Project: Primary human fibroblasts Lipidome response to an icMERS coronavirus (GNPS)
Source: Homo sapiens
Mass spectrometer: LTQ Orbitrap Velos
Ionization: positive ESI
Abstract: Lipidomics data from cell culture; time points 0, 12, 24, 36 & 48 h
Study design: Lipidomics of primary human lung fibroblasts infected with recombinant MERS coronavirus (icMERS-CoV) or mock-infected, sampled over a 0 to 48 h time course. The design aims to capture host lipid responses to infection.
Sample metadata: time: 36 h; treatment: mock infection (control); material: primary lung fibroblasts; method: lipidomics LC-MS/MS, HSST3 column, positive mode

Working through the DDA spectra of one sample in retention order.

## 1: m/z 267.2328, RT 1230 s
95.0856 : 97 [C7H11+],
97.1013 : 24 [C7H13+],
98.9842 : 23,
107.0856 : 15 [C8H11+],
109.0648 : 16 [C7H9O+],
109.1012 : 94 [C8H13+],
111.1169 : 16 [C8H15+],
113.0598 : 36 [C6H9O2+],
113.0961 : 7 [C7H13O+],
119.0857 : 9 [C9H11+],
121.1011 : 22 [C9H13+],
123.0805 : 28 [C8H11O+],
123.1169 : 80 [C9H15+],
125.0961 : 8 [C8H13O+],
127.0755 : 8 [C7H11O2+],
127.1117 : 9 [C8H15O+],
133.1011 : 9 [C10H13+],
135.1167 : 12 [C10H15+],
137.0959 : 23 [C9H13O+],
137.1324 : 100 [C10H17+],
139.1115 : 8 [C9H15O+],
141.0912 : 10 [C8H13O2+],
147.1169 : 13,
151.1116 : 23 [C10H15O+],
151.1480 : 51 [C11H19+],
161.1324 : 15,
163.1481 : 8 [C12H19+],
165.1274 : 40 [C11H17O+],
165.1636 : 19 [C12H21+],
179.1430 : 43 [C12H19O+],
183.1377 : 25 [C11H19O2+],
193.1585 : 18 [C13H21O+],
221.2259 : 16 [C16H29+],
224.9784 : 7,
231.2101 : 18 [C17H27+],
249.2212 : 44 [C17H29O+]
Result: Likely formula C17H30O2 ([M+H]+, ion C17H31O2+). Estimated probability 0.74.
Possible structures for C17H30O2 [M+H]+ (probability): 4-dodecyl-2-methyl-2H-furan-5-one, CCCCCCCCCCCCC1=CC(C)OC1=O 0.15; Capensifuranone, CCCC(C)CC(C)CC(C)C1OC(=O)C(C)=C1C 0.07; 2-heptyl-4-hexyl-2H-furan-5-one, CCCCCCCC1C=C(CCCCCC)C(=O)O1 0.06; none of these 0.72

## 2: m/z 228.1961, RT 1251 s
91.0542 : 2,
93.0699 : 6 [C7H9+],
95.0856 : 56 [C7H11+],
97.0649 : 6 [C6H9O+],
97.1012 : 22 [C7H13+],
99.0805 : 3,
105.0699 : 4,
107.0855 : 5 [C8H11+],
109.1012 : 53 [C8H13+],
111.0805 : 9 [C7H11O+],
111.1170 : 6 [C8H15+],
113.0961 : 2,
115.0754 : 4,
119.0856 : 15 [C9H11+],
121.1012 : 5 [C9H13+],
123.0804 : 5 [C8H11O+],
123.1168 : 9 [C9H15+],
125.0960 : 4 [C8H13O+],
127.0753 : 2,
127.1116 : 1,
129.0909 : 5 [C7H13O2+],
133.1012 : 18 [C10H13+],
135.1167 : 7 [C10H15+],
137.0960 : 11,
141.0910 : 4 [C8H13O2+],
147.1167 : 10 [C11H15+],
149.1324 : 8 [C11H17+],
151.1116 : 6 [C10H15O+],
151.1480 : 15 [C11H19+],
155.1065 : 4 [C9H15O2+],
165.1637 : 4,
175.1479 : 100 [C13H19+],
193.1584 : 57 [C13H21O+],
210.1850 : 54 [C13H24NO+],
211.1690 : 27 [C13H23O2+],
228.1954 : 61 [precursor]
Result: The ion is C13H26NO2+. Class: Fatty Acyls. Estimated probability 1.00.

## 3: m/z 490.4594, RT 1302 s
120.0575 : 5,
121.0607 : 1,
123.1169 : 1,
127.0725 : 1,
140.1434 : 10 [C9H18N+],
239.1978 : 5 [C11H23N6+],
265.2133 : 1 [C13H25N6+],
266.2086 : 4 [C12H24N7+],
351.3231 : 23 [C19H39N6+],
377.3385 : 5 [C21H41N6+],
378.3338 : 12 [C20H40N7+],
417.3704 : 1,
447.2482 : 1,
490.4586 : 100 [precursor]
Result: Likely formula C28H55N7 ([M+H]+, ion C28H56N7+). Estimated probability 0.97.

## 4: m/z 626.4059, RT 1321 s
101.0598 : 2,
103.0392 : 1,
107.0492 : 1,
133.0646 : 5 [C9H9O+],
135.0803 : 51 [C9H11O+],
161.0964 : 1,
173.0959 : 17 [C12H13O+],
184.0736 : 3,
189.1269 : 2,
191.1070 : 4,
235.1331 : 4 [C14H19O3+],
253.1432 : 7 [C14H21O4+],
285.1482 : 42 [C18H21O3+],
309.2058 : 14 [C18H29O4+],
341.2107 : 100 [C22H29O3+],
417.2051 : 3
Result: Likely formula C37H52O7 ([M+NH4]+, ion C37H56NO7+). Class: Benzene and substituted derivatives. Estimated probability 0.95.

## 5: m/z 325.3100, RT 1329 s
95.0856 : 66 [C7H11+],
97.1012 : 63 [C7H13+],
107.0854 : 17 [C8H11+],
109.1012 : 92 [C8H13+],
111.1169 : 67 [C8H15+],
113.0956 : 12 [C7H13O+],
121.1015 : 24 [C9H13+],
123.1168 : 100 [C9H15+],
125.0960 : 10 [C8H13O+],
125.1327 : 21 [C9H17+],
127.1114 : 12 [C8H15O+],
135.0805 : 23,
135.1167 : 26 [C10H15+],
137.1323 : 54 [C10H17+],
139.1120 : 14 [C9H15O+],
141.1272 : 25 [C9H17O+],
149.0598 : 13,
149.1323 : 36 [C11H17+],
151.1481 : 49 [C11H19+],
163.1481 : 26 [C12H19+],
165.1637 : 30 [C12H21+],
167.1438 : 10 [C11H19O+],
177.1635 : 23 [C13H21+],
179.1796 : 19 [C13H23+],
181.1577 : 10 [C12H21O+],
183.1743 : 14 [C12H23O+],
191.1791 : 26,
195.0650 : 25,
197.1899 : 13 [C13H25O+],
205.1947 : 15,
219.2104 : 14,
265.2527 : 16 [C18H33O+],
282.3149 : 17,
283.3193 : 18,
289.2892 : 22 [C21H37+],
307.2998 : 29 [C21H39O+]
Result: Likely formula C21H40O2 ([M+H]+, ion C21H41O2+). Estimated probability 0.89.

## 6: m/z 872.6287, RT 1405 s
133.0859 : 14 [C6H13O3+],
177.1120 : 3,
309.2787 : 100 [C20H37O2+],
335.2939 : 1,
353.3047 : 2
Result: Likely formula C44H86O15 ([M+NH4]+, ion C44H90NO15+). Estimated probability 0.91.
Possible structures for C44H86O15 [M+NH4]+ (probability): CCCCCCCCC=CCCCCCCCC(=O)OCCOCCOCCOCCOCCOCCOCCOCCOCCOCCOCCOCCOCCO (in silico) 0.20; none of these 0.80

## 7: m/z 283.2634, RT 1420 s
93.0698 : 3 [C7H9+],
95.0857 : 8 [C7H11+],
97.0650 : 2 [C6H9O+],
97.1014 : 7 [C7H13+],
99.0804 : 1 [C6H11O+],
106.8833 : 1,
107.0857 : 2 [C8H11+],
109.1013 : 7 [C8H13+],
111.0807 : 2 [C7H11O+],
111.1171 : 4 [C8H15+],
121.0286 : 1,
121.1013 : 3 [C9H13+],
123.1171 : 5 [C9H15+],
125.0958 : 2 [C8H13O+],
127.1117 : 6 [C8H15O+],
129.0703 : 2,
135.1167 : 3 [C10H15+],
137.1328 : 2 [C10H17+],
139.1114 : 1 [C9H15O+],
149.0596 : 5,
149.1326 : 2 [C11H17+],
153.1273 : 1 [C10H17O+],
161.0962 : 4,
163.1479 : 2,
165.1632 : 1 [C12H21+],
177.1640 : 1,
181.1582 : 1 [C12H21O+],
183.1746 : 4 [C12H23O+],
185.1344 : 1,
191.1801 : 1,
227.0470 : 6,
227.1075 : 2,
247.2426 : 1 [C18H31+],
255.1367 : 1,
265.2527 : 3 [C18H33O+],
283.2632 : 100 [precursor]
Result: The ion is C18H35O2+. Estimated probability 1.00.

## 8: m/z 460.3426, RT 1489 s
95.0856 : 5 [C7H11+],
106.8815 : 4,
109.1008 : 6 [C8H13+],
119.0845 : 4 [C9H11+],
123.0815 : 2,
131.0701 : 9 [C6H11O3+],
135.0804 : 2,
137.1316 : 3,
140.1435 : 6 [C9H18N+],
145.0491 : 6 [C6H9O4+],
149.0594 : 3,
149.1313 : 2,
151.1474 : 4,
153.0915 : 3,
195.1377 : 100 [C12H19O2+],
204.1001 : 4,
221.1527 : 6 [C14H21O2+],
282.0542 : 2,
306.1842 : 2,
321.2764 : 3,
331.1905 : 6 [C20H27O4+],
336.7974 : 3,
340.3561 : 5,
341.3611 : 16,
348.2865 : 16,
350.9685 : 2,
359.1551 : 2,
387.2531 : 17 [C24H35O4+],
389.7069 : 2,
403.2044 : 4,
404.2065 : 28,
414.3430 : 3,
414.3882 : 2,
442.3332 : 14 [C28H44NO3+],
442.3838 : 3,
460.3408 : 20 [precursor]
Result: Ion formula probably C28H46NO4+. Estimated probability 0.69.

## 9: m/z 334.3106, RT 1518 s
95.0856 : 21 [C7H11+],
97.1013 : 6 [C7H13+],
99.0805 : 3 [C6H11O+],
109.1012 : 25 [C8H13+],
110.0965 : 3 [C7H12N+],
111.1168 : 3 [C8H15+],
113.0961 : 5 [C7H13O+],
123.1168 : 17 [C9H15+],
124.1121 : 6 [C8H14N+],
127.1117 : 46 [C8H15O+],
137.1324 : 5 [C10H17+],
138.1277 : 7 [C9H16N+],
141.1273 : 32 [C9H17O+],
150.1276 : 4 [C10H16N+],
151.1480 : 3 [C11H19+],
152.1433 : 6 [C10H18N+],
154.1225 : 3 [C9H16NO+],
155.1429 : 28 [C10H19O+],
164.1432 : 3 [C11H18N+],
166.1589 : 5 [C11H20N+],
168.1381 : 4 [C10H18NO+],
169.1585 : 14 [C11H21O+],
176.1431 : 3 [C12H18N+],
178.1589 : 3 [C12H20N+],
180.1745 : 16 [C12H22N+],
190.1588 : 6 [C13H20N+],
192.1743 : 3 [C13H22N+],
194.1901 : 14 [C13H24N+],
204.1744 : 6 [C14H22N+],
208.2057 : 5 [C14H26N+],
218.1902 : 6 [C15H24N+],
232.2058 : 4 [C16H26N+],
246.2215 : 2 [C17H28N+],
306.3153 : 16 [C21H40N+],
316.2997 : 21 [C22H38N+],
334.3102 : 100 [precursor]
Result: The ion is C22H40NO+. Estimated probability 0.98.

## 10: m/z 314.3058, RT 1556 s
95.0856 : 1,
97.1012 : 1,
109.1011 : 1,
242.2840 : 1,
268.2998 : 4,
286.3102 : 100 [C18H40NO+],
296.2946 : 43 [C19H38NO+],
314.3055 : 85 [precursor]
Result: Likely formula C19H39NO2 ([M+H]+, ion C19H40NO2+). Estimated probability 0.82.

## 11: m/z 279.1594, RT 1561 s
93.0699 : 6 [C7H9+],
95.0856 : 14 [C7H11+],
97.0649 : 8 [C6H9O+],
97.1012 : 9 [C7H13+],
107.0855 : 6 [C8H11+],
109.1012 : 15 [C8H13+],
111.0804 : 20 [C7H11O+],
111.1171 : 8 [C8H15+],
121.1011 : 10 [C9H13+],
123.0799 : 3,
123.1169 : 14 [C9H15+],
125.0960 : 10 [C8H13O+],
125.1323 : 2,
135.1168 : 9 [C10H15+],
137.0961 : 5 [C9H13O+],
137.1323 : 7 [C10H17+],
139.1116 : 7 [C9H15O+],
149.0233 : 100 [C8H5O3+],
149.1325 : 7 [C11H17+],
151.1477 : 6 [C11H19+],
153.1271 : 9 [C10H17O+],
163.1481 : 8 [C12H19+],
165.1635 : 4 [C12H21+],
167.1431 : 6 [C11H19O+],
173.1315 : 2,
177.1638 : 8 [C13H21+],
181.1583 : 5 [C12H21O+],
191.1791 : 4,
195.1743 : 6 [C13H23O+],
205.1956 : 4,
209.1895 : 4,
223.2050 : 2,
261.1458 : 2,
261.1825 : 3,
261.2206 : 5,
261.2574 : 13
Result: Likely formula C16H22O4 ([M+H]+, ion C16H23O4+). Class: Benzene and substituted derivatives. Estimated probability 0.99.
Possible structures for C16H22O4 [M+H]+ (probability): Dibutyl phthalate, CCCCOC(=O)c1ccccc1C(=O)OCCCC 0.15; Diisobutyl phthalate, CC(C)COC(=O)c1ccccc1C(=O)OCC(C)C 0.09; MEHP, CCCCC(CC)COC(=O)c1ccccc1C(=O)O 0.05; none of these 0.71

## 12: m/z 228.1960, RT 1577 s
91.0543 : 2,
93.0700 : 6 [C7H9+],
95.0857 : 54 [C7H11+],
97.0649 : 6 [C6H9O+],
97.1013 : 22 [C7H13+],
99.0806 : 3,
101.0598 : 2,
105.0700 : 4 [C8H9+],
107.0857 : 5 [C8H11+],
109.1013 : 52 [C8H13+],
111.0805 : 9 [C7H11O+],
111.1169 : 6 [C8H15+],
115.0755 : 4 [C6H11O2+],
119.0856 : 15 [C9H11+],
121.1012 : 5 [C9H13+],
123.0805 : 6 [C8H11O+],
123.1169 : 8 [C9H15+],
125.0962 : 4,
127.0755 : 2,
127.1117 : 2,
129.0911 : 5 [C7H13O2+],
133.1012 : 18 [C10H13+],
135.1168 : 8 [C10H15+],
137.0961 : 11,
141.0910 : 4,
147.1169 : 11 [C11H15+],
149.1325 : 8 [C11H17+],
151.1118 : 6 [C10H15O+],
151.1481 : 15 [C11H19+],
155.1067 : 4 [C9H15O2+],
165.1637 : 5 [C12H21+],
175.1480 : 100 [C13H19+],
193.1586 : 61 [C13H21O+],
210.1852 : 51 [C13H24NO+],
211.1692 : 27 [C13H23O2+],
228.1956 : 56 [precursor]
Result: The ion is C13H26NO2+. Class: Fatty Acyls. Estimated probability 1.00.

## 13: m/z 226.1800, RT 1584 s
91.0544 : 2 [C7H7+],
93.0701 : 4 [C7H9+],
95.0858 : 11 [C7H11+],
97.0651 : 2 [C6H9O+],
97.1014 : 1,
100.0760 : 1,
100.1122 : 1,
105.0701 : 1,
107.0858 : 10 [C8H11+],
109.0651 : 1,
109.1014 : 2 [C8H13+],
111.0807 : 3 [C7H11O+],
114.0916 : 2 [C6H12NO+],
117.0700 : 1,
121.1013 : 4 [C9H13+],
125.0963 : 2 [C8H13O+],
127.0755 : 1,
128.1073 : 1,
131.0857 : 6 [C10H11+],
133.1013 : 1,
135.1170 : 2 [C10H15+],
142.1228 : 1,
145.1013 : 1,
147.1170 : 3 [C11H15+],
149.1327 : 6 [C11H17+],
163.1483 : 17 [C12H19+],
167.1543 : 3,
173.1327 : 34 [C13H17+],
180.1748 : 10 [C12H22N+],
181.1588 : 5 [C12H21O+],
190.1592 : 1,
191.1432 : 14 [C13H19O+],
198.1854 : 6 [C12H24NO+],
208.1698 : 17 [C13H22NO+],
209.1537 : 25 [C13H21O2+],
226.1803 : 100 [precursor]
Result: The ion is C13H24NO2+. Estimated probability 1.00.

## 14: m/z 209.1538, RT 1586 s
91.0544 : 2 [C7H7+],
93.0701 : 5 [C7H9+],
95.0857 : 21 [C7H11+],
97.0650 : 4 [C6H9O+],
100.1122 : 1,
105.0700 : 1 [C8H9+],
107.0857 : 10 [C8H11+],
109.0649 : 2 [C7H9O+],
109.1013 : 8 [C8H13+],
111.0806 : 2 [C7H11O+],
117.0699 : 1,
119.0856 : 1 [C9H11+],
121.0650 : 1 [C8H9O+],
121.1013 : 3 [C9H13+],
123.0805 : 1 [C8H11O+],
125.0961 : 2 [C8H13O+],
127.0755 : 1 [C7H11O2+],
131.0856 : 5 [C10H11+],
133.1013 : 3 [C10H13+],
135.0805 : 3 [C9H11O+],
135.1169 : 1 [C10H15+],
145.1012 : 2 [C11H13+],
147.1170 : 5 [C11H15+],
149.0961 : 2 [C10H13O+],
149.1326 : 13 [C11H17+],
153.0912 : 2 [C9H13O2+],
163.1482 : 8 [C12H19+],
165.1275 : 1 [C11H17O+],
166.1227 : 3,
167.1069 : 1 [C10H15O2+],
173.1326 : 21 [C13H17+],
174.1358 : 1,
182.1904 : 1,
191.1431 : 18 [C13H19O+],
192.1465 : 2,
209.1536 : 100 [precursor]
Result: The ion is C13H21O2+. Estimated probability 1.00.

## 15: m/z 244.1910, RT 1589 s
93.0700 : 5 [C7H9+],
95.0857 : 11 [C7H11+],
97.0650 : 6 [C6H9O+],
97.1013 : 25 [C7H13+],
99.0806 : 3,
100.0759 : 2,
107.0856 : 13 [C8H11+],
109.1013 : 4 [C8H13+],
111.0806 : 9 [C7H11O+],
111.1169 : 6 [C8H15+],
114.0914 : 3,
121.1012 : 18 [C9H13+],
123.1169 : 5 [C9H15+],
125.0961 : 7 [C8H13O+],
128.1071 : 2,
129.0912 : 1,
131.0854 : 2,
133.1013 : 12 [C10H13+],
135.1169 : 4,
137.1327 : 1,
139.1117 : 4,
147.1170 : 2,
149.1325 : 5 [C11H17+],
151.1116 : 2,
163.1481 : 100 [C12H19+],
167.1431 : 3,
173.1325 : 9 [C13H17+],
181.1586 : 89 [C12H21O+],
191.1431 : 7 [C13H19O+],
198.1852 : 14 [C12H24NO+],
199.1691 : 2,
209.1535 : 27 [C13H21O2+],
226.1801 : 3,
226.2164 : 2,
227.1641 : 30 [C13H23O3+],
244.1909 : 12 [precursor]
Result: The ion is C13H26NO3+. Estimated probability 1.00.

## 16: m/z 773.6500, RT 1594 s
96.9286 : 5,
103.0389 : 19 [C4H7O3+],
123.1187 : 5,
133.0858 : 11,
184.0731 : 100 [C5H15NO4P+],
199.1672 : 5,
200.2336 : 5,
214.0870 : 6 [C13H12NO2+],
227.1997 : 80 [C14H27O2+],
251.0454 : 6,
336.7983 : 7,
344.0822 : 6,
420.3501 : 7,
490.9442 : 5,
588.1655 : 7,
616.5093 : 7 [C35H71NO5P+],
617.7708 : 5
Result: Fragments are those of a sphingomyelin. Mass fits SM 39:1;O2, C44H89N2O6P, as [M+H]+.

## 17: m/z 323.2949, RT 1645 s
95.0856 : 38 [C7H11+],
97.1013 : 26 [C7H13+],
109.0649 : 13 [C7H9O+],
109.1012 : 59 [C8H13+],
111.0805 : 13 [C7H11O+],
111.1169 : 23 [C8H15+],
113.0598 : 80 [C6H9O2+],
121.1012 : 10 [C9H13+],
123.0805 : 31 [C8H11O+],
123.1168 : 67 [C9H15+],
125.0960 : 10 [C8H13O+],
127.0753 : 26 [C7H11O2+],
137.0960 : 33 [C9H13O+],
137.1324 : 58 [C10H17+],
141.0910 : 26 [C8H13O2+],
149.1324 : 9 [C11H17+],
151.1117 : 22 [C10H15O+],
151.1480 : 46 [C11H19+],
155.1066 : 27 [C9H15O2+],
165.1274 : 18 [C11H17O+],
165.1637 : 24 [C12H21+],
169.1221 : 17 [C10H17O2+],
179.1431 : 18 [C12H19O+],
179.1793 : 17 [C13H23+],
183.1379 : 13 [C11H19O2+],
193.1585 : 13 [C13H21O+],
193.1950 : 17 [C14H25+],
197.1533 : 15 [C12H21O2+],
207.1740 : 9 [C14H23O+],
207.2107 : 10 [C15H27+],
221.1897 : 12 [C15H25O+],
235.2052 : 9 [C16H27O+],
277.2888 : 36 [C20H37+],
287.2729 : 9 [C21H35+],
305.2837 : 35 [C21H37O+],
323.2934 : 100 [precursor]
Result: Likely formula C21H38O2 ([M+H]+, ion C21H39O2+). Estimated probability 0.81.

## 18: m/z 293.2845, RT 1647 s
95.0856 : 8 [C7H11+],
97.0649 : 8 [C6H9O+],
97.1012 : 10 [C7H13+],
99.0805 : 1 [C6H11O+],
107.0855 : 5 [C8H11+],
109.1012 : 15 [C8H13+],
111.0805 : 3 [C7H11O+],
111.1169 : 7 [C8H15+],
121.1011 : 7 [C9H13+],
123.0805 : 1,
123.1169 : 16 [C9H15+],
125.0960 : 10 [C8H13O+],
125.1325 : 2 [C9H17+],
135.1167 : 5 [C10H15+],
137.1324 : 7 [C10H17+],
139.1118 : 4 [C9H15O+],
149.1324 : 8 [C11H17+],
151.1480 : 4 [C11H19+],
153.1272 : 3 [C10H17O+],
163.1481 : 3 [C12H19+],
165.1638 : 3 [C12H21+],
167.1430 : 10 [C11H19O+],
177.1638 : 4 [C13H21+],
179.1796 : 2 [C13H23+],
181.1585 : 3 [C12H21O+],
191.1794 : 9 [C14H23+],
195.1737 : 1 [C13H23O+],
205.1951 : 2 [C15H25+],
209.1898 : 1 [C14H25O+],
219.2105 : 1 [C16H27+],
223.2052 : 1 [C15H27O+],
235.2416 : 1,
237.2215 : 1,
249.2579 : 2,
275.2733 : 9 [C20H35+],
293.2835 : 100 [precursor]
Result: Level 3: related to the [M+H-H2O]+ ion of Lactobacillic acid, CCCCCCC1CC1CCCCCCCCCC(=O)O, with +CH2 (+14.0157 Da). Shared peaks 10, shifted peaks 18. That gives C20H37O+. Suggests one more CH2 (methylated form or homolog). The scaffold is a hypothesis.
